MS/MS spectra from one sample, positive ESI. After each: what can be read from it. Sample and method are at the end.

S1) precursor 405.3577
strong (>30%): 195.1228 [C8H19O5+] 133.0860 89.0598
medium (5-30%): 177.1124 151.0966 [C6H15O4+] 107.0703 [C4H11O3+] 85.1013 [C6H13+]
weak (<5%): 130.0862 109.1012 103.0754 99.1170 97.1011 95.0856 81.0701
What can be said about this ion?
Likely formula C23H48O5 ([M+H]+, ion C23H49O5+). Class: Organooxygen compounds. Confidence 0.96. It comes off at 691 s.
Chance of each structure for C23H48O5 [M+H]+: 30% 2-[2-[2-(2-pentadecoxyethoxy)ethoxy]ethoxy]ethanol, CCCCCCCCCCCCCCCOCCOCCOCCOCCO | 4% CC(C)CCCC(C)CCCC(C)CCOCCOCCOCCOCCO | 66% none of these

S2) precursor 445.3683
strong (>30%): 165.0912 [C10H13O2+]
medium (5-30%): 427.3577 [C29H47O2+ loss of H2O] 409.3484 [C29H45O+ loss of 2 H2O] 205.1226 [C13H17O2+] 203.1068 [C13H15O2+] 191.1067 [C12H15O2+] 177.0911 [C11H13O2+] 163.1119 [C11H15O+] 149.0962 [C10H13O+] 109.1013 [C8H13+] 97.1013 [C7H13+] 95.0856 [C7H11+] 83.0857 [C6H11+] 81.0701 [C6H9+]
What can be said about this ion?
Ion formula C29H49O3+; adduct and structure open. Confidence 1.00. It comes off at 709 s.

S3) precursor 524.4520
strong (>30%): 133.0860 89.0598 85.1014 [C6H13+]
medium (5-30%): 325.2223 [C15H33O7+] 311.2052 283.1756 [C12H27O7+] 191.1277 [C9H19O4+] 177.1131 147.1017 [C7H15O3+] 117.0910 [C6H13O2+] 103.0755 [C5H11O2+] 87.0441 [C4H7O2+] 83.0857 [C6H11+] 81.0701 [C6H9+]
What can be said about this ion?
Likely formula C28H58O7 ([M+NH4]+, ion C28H62NO7+). Confidence 0.90. It comes off at 695 s.
Chance of each structure for C28H58O7 [M+NH4]+: 26% CCCCCCCCCCCCCCCCOCCOCCOCCOCCOCCOCCO | 74% none of these

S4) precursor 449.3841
strong (>30%): 89.0598 85.1013 [C6H13+]
medium (5-30%): 239.1488 [C10H23O6+] 141.1637 [C10H21+] 133.0860 117.0911 [C6H13O2+] 109.1013 [C8H13+] 99.1169 [C7H15+] 97.1013 [C7H13+] 95.0856 [C7H11+] 83.0857 [C6H11+] 81.0700 [C6H9+]
weak (<5%): 369.2970 107.0856 [C8H11+]
Best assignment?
Likely formula C25H52O6 ([M+H]+, ion C25H53O6+). Class: Organooxygen compounds. Confidence 0.93. It comes off at 690 s.
Chance of each structure for C25H52O6 [M+H]+: 10% CCCCCCCCCCOCC(C)OCC(C)OCC(C)OCC(C)OCC(C)O (in silico) | 9% CCCCCCCCCCOC(C)COC(C)COC(C)COC(C)COC(C)CO | 3% CC(C)CCCC(C)CCCC(C)CCOCCOCCOCCOCCOCCO | 78% none of these

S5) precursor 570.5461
strong (>30%): 552.5356 [C35H70NO3+ loss of H2O] 284.2952 [C18H38NO+]
medium (5-30%): 570.5475 [C35H72NO4+ (precursor)] 534.5252 [C35H68NO2+ loss of 2 H2O] 298.3110 [C19H40NO+] 268.2641 [C17H34NO+] 266.2846 [C18H36N+] 133.0861 109.1014 [C8H13+] 97.1013 [C7H13+] 95.0857 [C7H11+] 89.0598 83.0857 [C6H11+] 81.0702 [C6H9+]
Best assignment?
Likely formula C35H71NO4 ([M+H]+, ion C35H72NO4+). Confidence 0.97. It comes off at 718 s.

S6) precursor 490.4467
strong (>30%): 103.0754 [C5H11O2+] 103.0391 [C4H7O3+]
medium (5-30%): 325.3107 221.1385 165.0761 [C6H13O5+] 147.0654 [C6H11O4+] 119.0703 [C5H11O3+] 107.0704 [C4H11O3+] 89.0598 87.0442 [C4H7O2+] 85.1013 [C6H13+]
weak (<5%): 109.1013 [C8H13+] 101.0962 95.0855 [C7H11+]
What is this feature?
Likely formula C28H56O5 ([M+NH4]+, ion C28H60NO5+). Class: Carboxylic acids and derivatives. Confidence 0.96. It comes off at 723 s.

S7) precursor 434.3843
strong (>30%): 195.1229 [C8H19O5+] 133.0860 89.0598 85.1013 [C6H13+]
medium (5-30%): 391.3424 [C22H47O5+ loss of C2H5N] 177.1123 151.0967 [C6H15O4+] 117.0911 [C6H13O2+] 117.0547 [C5H9O3+] 107.0704 [C4H11O3+] 99.1168 [C7H15+] 95.0856 [C7H11+] 83.0857 [C6H11+] 81.0701 [C6H9+]
Annotation?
Ion formula C24H52NO5+; adduct and structure open. Class: Organooxygen compounds. Confidence 0.99. It comes off at 680 s.

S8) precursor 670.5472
strong (>30%): 117.0911 [C6H13O2+] 113.1326 [C8H17+]
medium (5-30%): 287.2587 [C17H35O3+] 233.1750 [C12H25O4+] 229.2165 [C14H29O2+] 175.1331 [C9H19O3+] 171.1745 [C11H23O+] 115.0755 [C6H11O2+] 111.1169 [C8H15+] 101.0962 [C6H13O+] 99.0806 [C6H11O+] 97.1013 [C7H13+] 83.0858 [C6H11+]
weak (<5%): 159.1381 [C9H19O2+]
Which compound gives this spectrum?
Likely formula C35H72O10 ([M+NH4]+, ion C35H76NO10+). Class: Organooxygen compounds. Confidence 0.94. It comes off at 709 s.
Chance of each structure for C35H72O10 [M+NH4]+: 14% CCCCCCCCOCC(C)OCC(C)OCC(C)OCC(C)OCC(C)OCC(C)OCC(C)OCC(C)OCC(C)O (in silico) | 86% none of these

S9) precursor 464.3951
strong (>30%): 159.1018 [C8H15O3+] 133.0860 103.0755 [C5H11O2+] 89.0598 87.0442 [C4H7O2+] 85.1013 [C6H13+]
medium (5-30%): 265.1648 [C12H25O6+] 163.0968 [C7H15O4+] 111.1171 [C8H15+] 103.0391 [C4H7O3+] 97.1013 [C7H13+] 95.0856 [C7H11+] 83.0858 [C6H11+] 81.0702 [C6H9+]
Identity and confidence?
Likely formula C25H50O6 ([M+NH4]+, ion C25H54NO6+). Confidence 0.97. It comes off at 697 s.
Chance of each structure for C25H50O6 [M+NH4]+: 10% CCCCCCCCCCCCCOCCOCCOCCOCC(=O)OCCCC (in silico) | 90% none of these

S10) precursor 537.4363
strong (>30%): 117.0911 [C6H13O2+]
medium (5-30%): 233.1744 [C12H25O4+] 175.1331 [C9H19O3+] 171.1745 [C11H23O+] 117.0550 [C5H9O3+] 115.0752 [C6H11O2+] 113.1325 [C8H17+] 111.1168 [C8H15+] 101.0963 [C6H13O+] 97.1012 [C7H13+] 95.0856 [C7H11+] 85.1014 [C6H13+] 83.0857 [C6H11+] 81.0700 [C6H9+]
Best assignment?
Likely formula C29H60O8 ([M+H]+, ion C29H61O8+). Class: Organooxygen compounds. Confidence 0.93. It comes off at 684 s.
Chance of each structure for C29H60O8 [M+H]+: 13% CCCCCCCCOCC(C)OCC(C)OCC(C)OCC(C)OCC(C)OCC(C)OCC(C)O (in silico) | 87% none of these

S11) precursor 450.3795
strong (>30%): 159.1018 [C8H15O3+] 117.0547 [C5H9O3+] 103.0390 [C4H7O3+] 89.0598 87.0442 [C4H7O2+] 85.1013 [C6H13+]
medium (5-30%): 223.1179 [C9H19O6+] 163.0967 [C7H15O4+] 147.1017 [C7H15O3+] 141.1637 [C10H21+] 117.0911 [C6H13O2+] 103.0755 [C5H11O2+] 99.1168 [C7H15+] 97.1014 [C7H13+]
Identity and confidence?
Likely formula C24H48O6 ([M+NH4]+, ion C24H52NO6+). Confidence 0.96. It comes off at 699 s.

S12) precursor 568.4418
strong (>30%): 117.0547 [C5H9O3+] 89.0598 [C4H9O2+]
medium (5-30%): 568.4442 [C29H62NO9+ (precursor)] 355.1967 [C15H31O9+] 177.1124 [C8H17O4+] 161.0811 [C7H13O4+] 133.0860 85.1013 [C6H13+]
weak (<5%): 117.0910 103.0754 95.0857 87.0441 [C4H7O2+] 83.0857 [C6H11+] 81.0701 [C6H9+]
What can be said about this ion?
Likely formula C29H58O9 ([M+NH4]+, ion C29H62NO9+). Class: Carboxylic acids and derivatives. Confidence 0.96. It comes off at 688 s.
Chance of each structure for C29H58O9 [M+NH4]+: 21% CCCCCCCCCCCCCCOCCOCCOCCOCCOCCOCCOCC(=O)OC (in silico) | 79% none of these

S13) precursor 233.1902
strong (>30%): 233.1903 [C16H25O+ (precursor)] 191.1432 [C13H19O+ loss of C3H6] 113.0961 [C7H13O+]
medium (5-30%): 215.1797 [C16H23+ loss of H2O] 189.1639 [C14H21+ loss of C2H4O] 177.1275 [C12H17O+ loss of C4H8] 175.1483 [C13H19+ loss of C3H6O] 173.1327 [C13H17+ loss of C3H8O] 159.1170 [C12H15+ loss of C4H10O] 133.1012 121.1012 [C9H13+] 119.0856 [C9H11+] 105.0700 [C8H9+] 95.0856 [C7H11+]
What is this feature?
Ion formula C16H25O+; adduct and structure open. Confidence 1.00. It comes off at 658 s.

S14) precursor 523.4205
strong (>30%): 117.0911 [C6H13O2+]
medium (5-30%): 229.2164 [C14H29O2+] 175.1331 [C9H19O3+] 171.1743 [C11H23O+] 115.0754 [C6H11O2+] 113.1326 [C8H17+] 111.1169 [C8H15+] 103.0754 [C5H11O2+] 101.0962 [C6H13O+] 97.1013 [C7H13+] 95.0857 [C7H11+] 85.1015 [C6H13+] 83.0858 [C6H11+] 81.0701 [C6H9+]
What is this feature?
Ion formula C28H59O8+; adduct and structure open. This ion alone may not settle the call. Confidence 0.91. It comes off at 672 s.

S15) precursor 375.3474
strong (>30%): 151.0967 [C6H15O4+] 89.0599
medium (5-30%): 133.0861 121.1014 [C9H13+] 109.1015 [C8H13+] 107.0856 [C8H11+] 107.0704 [C4H11O3+] 97.1013 [C7H13+] 95.0857 [C7H11+] 85.1013 [C6H13+] 83.0857 [C6H11+] 81.0701 [C6H9+]
weak (<5%): 105.0702 [C8H9+] 93.0702 [C7H9+]
Identity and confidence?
Likely formula C22H46O4 ([M+H]+, ion C22H47O4+). Confidence 0.99. It comes off at 716 s.
Chance of each structure for C22H46O4 [M+H]+: 46% 2-[2-(2-hexadecoxyethoxy)ethoxy]ethanol, CCCCCCCCCCCCCCCCOCCOCCOCCO | 54% none of these

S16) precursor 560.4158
strong (>30%): 305.2478 [C20H33O2+] 165.0912 [C10H13O2+] 133.0860 121.0649 [C8H9O+] 89.0598
medium (5-30%): 543.3900 [C30H55O8+ loss of NH3] 403.2331 [C20H35O8+] 261.2216 [C18H29O+] 209.1175 [C12H17O3+] 177.1124 149.0963 [C10H13O+] 147.0806 [C10H11O+] 87.0442 [C4H7O2+] 85.1014 [C6H13+]
Annotation?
Likely formula C30H54O8 ([M+NH4]+, ion C30H58NO8+). Confidence 0.99. It comes off at 651 s.

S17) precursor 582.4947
strong (>30%): 117.0911 [C6H13O2+] 85.1014 [C6H13+]
medium (5-30%): 283.2626 [C18H35O2+] 257.2482 [C16H33O2+] 255.2324 [C16H31O2+] 199.2060 [C13H27O+] 141.1638 [C10H21+] 109.1012 [C8H13+] 107.0855 [C8H11+] 99.1170 [C7H15+] 95.0857 [C7H11+] 89.0599 83.0857 [C6H11+] 81.0701 [C6H9+]
Which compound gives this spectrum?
Likely formula C31H64O8 ([M+NH4]+, ion C31H68NO8+). Class: Organooxygen compounds. Confidence 0.94. It comes off at 715 s.
Chance of each structure for C31H64O8 [M+NH4]+: 12% CCCCCCCCCCOCC(C)OCC(C)OCC(C)OCC(C)OCC(C)OCC(C)OCC(C)O (in silico) | 88% none of these

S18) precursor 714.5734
strong (>30%): 117.0911 [C6H13O2+] 113.1326 [C8H17+]
medium (5-30%): 233.1736 229.2167 [C14H29O2+] 175.1330 [C9H19O3+] 171.1745 [C11H23O+] 115.0756 [C6H11O2+] 111.1170 [C8H15+] 103.0755 [C5H11O2+] 101.0962 [C6H13O+] 99.0805 [C6H11O+] 97.1013 [C7H13+] 89.0598 83.0856 [C6H11+]
Best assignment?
Likely formula C37H76O11 ([M+NH4]+, ion C37H80NO11+). Class: Organooxygen compounds. Confidence 0.90. It comes off at 702 s.

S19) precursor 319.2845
strong (>30%): 151.0966 [C6H15O4+] 89.0598 85.1013 [C6H13+]
medium (5-30%): 133.0860 117.0911 [C6H13O2+] 103.0754 [C5H11O2+] 99.1169 [C7H15+] 83.0857 [C6H11+]
weak (<5%): 179.1280 [C8H19O4+] 141.1639 [C10H21+] 121.0860 111.1169 107.0704 [C4H11O3+] 97.1013 [C7H13+]
What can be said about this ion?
Likely formula C18H38O4 ([M+H]+, ion C18H39O4+). Confidence 0.99. It comes off at 654 s.
Chance of each structure for C18H38O4 [M+H]+: 18% Triethylene Glycol Monododecyl Ether, CCCCCCCCCCCCOCCOCCOCCO | 4% 2-[2-[2-(3-methylundecoxy)ethoxy]ethoxy]ethanol, CCCCCCCCC(C)CCOCCOCCOCCO | 78% none of these

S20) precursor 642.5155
strong (>30%): 117.0911 [C6H13O2+] 113.1325 [C8H17+] 89.0598 [C4H9O2+]
medium (5-30%): 233.1748 [C12H25O4+] 229.2166 [C14H29O2+] 175.1331 [C9H19O3+] 171.1745 [C11H23O+] 147.1017 [C7H15O3+] 133.0861 115.0755 [C6H11O2+] 111.1169 [C8H15+] 101.0962 [C6H13O+] 97.1013 [C7H13+] 83.0857 [C6H11+]
What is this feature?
Likely formula C33H68O10 ([M+NH4]+, ion C33H72NO10+). Class: Organooxygen compounds. Confidence 0.98. It comes off at 677 s.
Chance of each structure for C33H68O10 [M+NH4]+: 17% CCCCCCCCOCC(C)OCC(C)OCC(C)OCC(C)OCC(C)OCC(C)OCC(C)OCCOCCO (in silico) | 83% none of these

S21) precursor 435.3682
strong (>30%): 133.0861 89.0599 85.1014 [C6H13+]
medium (5-30%): 239.1492 [C10H23O6+] 195.1230 [C8H19O5+] 177.1124 151.0967 [C6H15O4+] 117.0911 [C6H13O2+] 103.0755 99.1170 [C7H15+] 83.0858 [C6H11+]
weak (<5%): 196.1262 141.1639 [C10H21+] 109.1014
Which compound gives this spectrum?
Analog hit: Laureth-5 | CCCCCCCCCCCCOCCOCCOCCOCCOCCO | [M+H]+ | delta +28.0313 | +C2H4. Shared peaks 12, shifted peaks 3. Formula C24H50O6, [M+H]+. The scaffold is a hypothesis. It comes off at 677 s.

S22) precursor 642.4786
strong (>30%): 117.0547 [C5H9O3+] 89.0598 [C4H9O2+] 85.1014 [C6H13+]
medium (5-30%): 642.4800 [C32H68NO11+ (precursor)] 259.2271 [C15H31O3+] 229.2165 [C14H29O2+] 201.1852 [C12H25O2+] 177.1124 [C8H17O4+] 161.0811 [C7H13O4+] 133.0860 131.1068 [C7H15O2+] 117.0911 [C6H13O2+] 103.0391 [C4H7O3+] 87.0442 [C4H7O2+]
Best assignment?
Likely formula C32H64O11 ([M+NH4]+, ion C32H68NO11+). Class: Carboxylic acids and derivatives. Confidence 1.00. It comes off at 669 s.

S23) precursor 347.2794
strong (>30%): 117.0547 [C5H9O3+] 89.0599 85.1014 [C6H13+]
medium (5-30%): 179.0920 [C7H15O5+] 151.0968 [C6H15O4+] 131.0704 [C6H11O3+] 121.1012 [C9H13+] 107.0856 [C8H11+] 107.0704 [C4H11O3+] 95.0858 [C7H11+] 91.0391 [C3H7O3+] 87.0442 [C4H7O2+] 83.0857 [C6H11+] 81.0702 [C6H9+]
Which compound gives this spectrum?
Likely formula C19H38O5 ([M+H]+, ion C19H39O5+). Confidence 0.93. It comes off at 673 s.
Chance of each structure for C19H38O5 [M+H]+: 39% methyl 2-[2-(2-dodecoxyethoxy)ethoxy]acetate, CCCCCCCCCCCCOCCOCCOCC(=O)OC | 4% dodecyl 2-[2-(2-methoxyethoxy)ethoxy]acetate, CCCCCCCCCCCCOC(=O)COCCOCCOC | 57% none of these

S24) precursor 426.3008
strong (>30%): 426.3005 [C27H40NO3+ (precursor)]
medium (5-30%): 394.2754 [C26H36NO2+ loss of CH4O] 384.2903 [C25H38NO2+ loss of C2H2O] 352.2638 [C24H34NO+ loss of C3H6O2] 202.1591 [C14H20N+] 148.0758 [C9H10NO+]
weak (<5%): 328.1912 [C20H26NO3+ loss of C7H14] 256.1706 [C17H22NO+] 200.1435 [C14H18N+] 172.0752 [C11H10NO+] 109.1013 [C8H13+] 106.0651 [C7H8N+] 95.0855 [C7H11+] 81.0699 [C6H9+]
Annotation?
Likely formula C27H39NO3 ([M+H]+, ion C27H40NO3+). Confidence 0.75. It comes off at 713 s.

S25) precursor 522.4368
strong (>30%): 264.2689 [C18H34N+] 177.1122 133.0860 89.0599 85.0649 [C5H9O+]
medium (5-30%): 476.1801 281.2842 [C19H37O+] 252.2688 [C17H34N+] 195.1227 [C8H19O5+] 99.0807 [C6H11O+] 97.1016 [C7H13+] 95.0858 [C7H11+] 87.0441 [C4H7O2+] 81.0702 [C6H9+]
What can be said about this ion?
Ion formula C28H60NO7+; adduct and structure open. Confidence 0.92. It comes off at 714 s.

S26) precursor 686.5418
strong (>30%): 133.0861 117.0911 [C6H13O2+] 113.1326 [C8H17+] 89.0599 [C4H9O2+]
medium (5-30%): 233.1746 [C12H25O4+] 229.2164 [C14H29O2+] 175.1332 [C9H19O3+] 171.1745 [C11H23O+] 115.0755 [C6H11O2+] 111.1170 [C8H15+] 101.0962 [C6H13O+] 97.1013 [C7H13+] 87.0443 [C4H7O2+] 83.0858 [C6H11+]
Best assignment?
Likely formula C35H72O11 ([M+NH4]+, ion C35H76NO11+). Confidence 0.96. It comes off at 677 s.
Chance of each structure for C35H72O11 [M+NH4]+: 12% CCCCCCCCOCC(C)OCC(C)OCC(C)OCC(C)OCC(C)OCC(C)OCC(C)OCCOCCOCCO (in silico) | 88% none of these

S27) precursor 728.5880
strong (>30%): 117.0911 [C6H13O2+] 113.1326 [C8H17+]
medium (5-30%): 287.2572 233.1747 [C12H25O4+] 229.2162 [C14H29O2+] 175.1331 [C9H19O3+] 171.1746 [C11H23O+] 159.1382 [C9H19O2+] 115.0754 [C6H11O2+] 111.1169 [C8H15+] 101.0962 [C6H13O+] 97.1013 [C7H13+] 95.0857 [C7H11+] 83.0856 [C6H11+]
What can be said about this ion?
Likely formula C38H78O11 ([M+NH4]+, ion C38H82NO11+). Class: Organooxygen compounds. Confidence 0.95. It comes off at 722 s.
Chance of each structure for C38H78O11 [M+NH4]+: 15% CCCCCCCCOC(C)COC(C)COC(C)COC(C)COC(C)COC(C)COC(C)COC(C)COC(C)COC(C)CO | 12% CCCCCCCCOCC(C)OCC(C)OCC(C)OCC(C)OCC(C)OCC(C)OCC(C)OCC(C)OCC(C)OCC(C)O (in silico) | 73% none of these

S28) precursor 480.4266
strong (>30%): 133.0861 89.0598
medium (5-30%): 281.1970 [C13H29O6+] 267.1806 [C12H27O6+] 239.1490 [C10H23O6+] 147.1171 [C11H15+] 147.1018 [C7H15O3+] 109.1012 [C8H13+] 103.0755 [C5H11O2+] 97.1013 [C7H13+] 95.0856 [C7H11+] 87.0442 [C4H7O2+] 85.1014 [C6H13+] 81.0701 [C6H9+]
Which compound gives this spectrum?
Likely formula C26H54O6 ([M+NH4]+, ion C26H58NO6+). Confidence 0.94. It comes off at 700 s.
Chance of each structure for C26H54O6 [M+NH4]+: 21% CCCCCCCCCCCCCCOCC(C)OCC(C)OCCOCCOCCO | 4% 2-[2-[2-[2-(2-hexadecoxyethoxy)ethoxy]ethoxy]ethoxy]ethanol, CCCCCCCCCCCCCCCCOCCOCCOCCOCCOCCO | 75% none of these

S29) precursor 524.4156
strong (>30%): 297.1548 [C12H25O8+] 133.0860 131.0704 [C6H11O3+] 117.0547 [C5H9O3+] 103.0391 [C4H7O3+] 89.0598 87.0442 [C4H7O2+] 85.1014 [C6H13+]
medium (5-30%): 177.1124 117.0911 [C6H13O2+] 103.0754 [C5H11O2+] 97.1012 [C7H13+] 95.0856 [C7H11+] 83.0857 [C6H11+]
Best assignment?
Likely formula C27H54O8 ([M+NH4]+, ion C27H58NO8+). Confidence 0.97. It comes off at 682 s.
Chance of each structure for C27H54O8 [M+NH4]+: 10% CCCCCCCCCCCCCOCCOCCOCCOCCOCCOCCC(=O)OC | 90% none of these

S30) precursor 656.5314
strong (>30%): 117.0911 [C6H13O2+] 113.1326 [C8H17+]
medium (5-30%): 287.2581 [C17H35O3+] 233.1747 [C12H25O4+] 229.2165 [C14H29O2+] 175.1331 [C9H19O3+] 171.1745 [C11H23O+] 115.0754 [C6H11O2+] 111.1169 [C8H15+] 103.0755 [C5H11O2+] 101.0962 [C6H13O+] 97.1013 [C7H13+] 89.0598 83.0857 [C6H11+]
Identity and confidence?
Likely formula C34H70O10 ([M+NH4]+, ion C34H74NO10+). Class: Organooxygen compounds. Confidence 0.94. It comes off at 690 s.

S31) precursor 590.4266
strong (>30%): 590.4288 [C31H60NO9+ (precursor)] 333.2428 291.2321 [C19H31O2+] 261.2216 [C18H29O+] 247.2059 [C17H27O+] 161.0962 [C11H13O+] 135.0806 [C9H11O+] 133.0860 89.0598 87.0442 [C4H7O2+] 85.1014 [C6H13+]
medium (5-30%): 179.1068 [C11H15O2+] 147.0806 [C10H11O+] 121.0649 [C8H9O+]
What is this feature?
Ion formula C31H60NO9+; adduct and structure open. Confidence 0.91. It comes off at 661 s.

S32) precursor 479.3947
strong (>30%): 117.0911 [C6H13O2+]
medium (5-30%): 175.1332 [C9H19O3+] 171.1746 [C11H23O+] 115.0755 [C6H11O2+] 113.1325 [C8H17+] 111.1169 [C8H15+] 101.0962 [C6H13O+] 99.0805 [C6H11O+] 97.1013 [C7H13+] 95.0855 [C7H11+] 89.0598 85.1014 [C6H13+] 83.0857 [C6H11+] 81.0701 [C6H9+]
Identity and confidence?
Likely formula C26H54O7 ([M+H]+, ion C26H55O7+). Confidence 0.98. It comes off at 673 s.
Chance of each structure for C26H54O7 [M+H]+: 18% CCCCCCCCOC(C)COC(C)COC(C)COC(C)COC(C)COC(C)CO | 9% CCCCCCCCOCC(C)OCC(C)OCC(C)OCC(C)OCC(C)OCC(C)O (in silico) | 73% none of these

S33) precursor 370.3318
strong (>30%): 106.0864 [C4H12NO2+] 88.0759 [C4H10NO+]
medium (5-30%): 370.3324 [C22H44NO3+ (precursor)] 325.3299 309.2792 [C20H37O2+ loss of C2H7NO]
weak (<5%): 352.3221 324.3268 227.1280 213.0891 121.0648 95.0857 89.0598 83.0858 81.0701
What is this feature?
Lipid FA 18:1 amide of diethanolamine (C22H43NO3, [M+H]+); chains and positions are not fixed. Confidence 0.98. It comes off at 661 s.

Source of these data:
Source given for the study: environmental samples
Mass spectrometer: Q Exactive
Material: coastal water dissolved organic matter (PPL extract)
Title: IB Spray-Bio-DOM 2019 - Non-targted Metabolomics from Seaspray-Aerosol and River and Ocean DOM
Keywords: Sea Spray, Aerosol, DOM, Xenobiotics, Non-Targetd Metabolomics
